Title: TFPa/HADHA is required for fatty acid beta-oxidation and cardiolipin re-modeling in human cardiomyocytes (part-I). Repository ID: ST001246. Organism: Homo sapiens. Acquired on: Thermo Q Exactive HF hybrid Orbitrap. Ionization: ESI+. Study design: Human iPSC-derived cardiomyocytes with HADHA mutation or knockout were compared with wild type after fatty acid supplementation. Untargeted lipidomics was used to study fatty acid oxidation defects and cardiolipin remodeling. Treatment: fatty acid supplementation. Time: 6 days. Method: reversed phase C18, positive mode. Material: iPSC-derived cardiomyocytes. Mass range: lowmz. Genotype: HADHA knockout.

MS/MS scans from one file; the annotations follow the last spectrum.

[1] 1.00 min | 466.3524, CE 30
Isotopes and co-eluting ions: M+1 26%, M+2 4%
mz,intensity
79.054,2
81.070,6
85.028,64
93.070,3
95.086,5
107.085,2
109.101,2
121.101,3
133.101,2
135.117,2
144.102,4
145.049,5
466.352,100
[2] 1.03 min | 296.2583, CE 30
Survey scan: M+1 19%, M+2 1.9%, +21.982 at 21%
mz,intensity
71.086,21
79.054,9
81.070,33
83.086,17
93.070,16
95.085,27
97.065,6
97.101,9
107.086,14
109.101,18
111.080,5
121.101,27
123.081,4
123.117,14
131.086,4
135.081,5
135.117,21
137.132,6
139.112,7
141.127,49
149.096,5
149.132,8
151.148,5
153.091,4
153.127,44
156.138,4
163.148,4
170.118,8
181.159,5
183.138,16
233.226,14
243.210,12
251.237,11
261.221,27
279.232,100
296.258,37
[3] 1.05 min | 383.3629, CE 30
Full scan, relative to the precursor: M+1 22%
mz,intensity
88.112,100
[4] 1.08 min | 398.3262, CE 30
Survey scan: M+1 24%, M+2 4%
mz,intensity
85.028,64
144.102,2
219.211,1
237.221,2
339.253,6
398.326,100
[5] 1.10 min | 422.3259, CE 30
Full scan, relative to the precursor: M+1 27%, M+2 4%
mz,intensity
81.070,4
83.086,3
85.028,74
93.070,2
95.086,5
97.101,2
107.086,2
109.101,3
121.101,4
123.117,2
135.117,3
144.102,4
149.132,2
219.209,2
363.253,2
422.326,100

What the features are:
1 (466.3524): Level 3: CAR 20:3;O | C27H47NO5 | [M+H]+.
Assigned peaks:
466.352: C27H48NO5+ (precursor)
145.049: C6H9O4+
144.102: C7H14NO2+
121.101: C9H13+
95.086: C7H11+
93.070: C7H9+
85.028: C4H5O2+
81.070: C6H9+
2 (296.2583): Composition C18H34NO2+; not identified further. Confidence 1.00.
Assigned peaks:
296.258: C18H34NO2+ (precursor)
279.232: C18H31O2+ (loss of NH3)
261.221: C18H29O+ (loss of H2O + NH3)
251.237: C17H31O+ (loss of CH3NO)
243.210: C18H27+ (loss of 2 H2O + NH3)
233.226: C17H29+ (loss of CH5NO2)
183.138: C11H19O2+
181.159: C12H21O+
170.118: C9H16NO2+
156.138: C9H18NO+
153.127: C10H17O+
153.091: C9H13O2+
151.148: C11H19+
149.132: C11H17+
149.096: C10H13O+
141.127: C9H17O+
139.112: C9H15O+
137.132: C10H17+
135.117: C10H15+
135.081: C9H11O+
131.086: C10H11+
123.117: C9H15+
123.081: C8H11O+
121.101: C9H13+
111.080: C7H11O+
109.101: C8H13+
107.086: C8H11+
97.101: C7H13+
97.065: C6H9O+
95.085: C7H11+
93.070: C7H9+
83.086: C6H11+
81.070: C6H9+
79.054: C6H7+
71.086: C5H11+
3 (383.3629): Composition C23H47N2O2+; not identified further. Confidence 0.91.
Assigned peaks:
88.112: C5H14N+
4 (398.3262): Likely formula C23H44NO4 ([M]+, ion C23H44NO4+). Confidence 1.00.
Assigned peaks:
398.326: C23H44NO4+ (precursor)
339.253: C20H35O4+ (loss of C3H9N)
85.028: C4H5O2+
5 (422.3259): Composition C25H44NO4+; not identified further.
Assigned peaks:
422.326: C25H44NO4+ (precursor)
144.102: C7H14NO2+
121.101: C9H13+
109.101: C8H13+
95.086: C7H11+
85.028: C4H5O2+
81.070: C6H9+
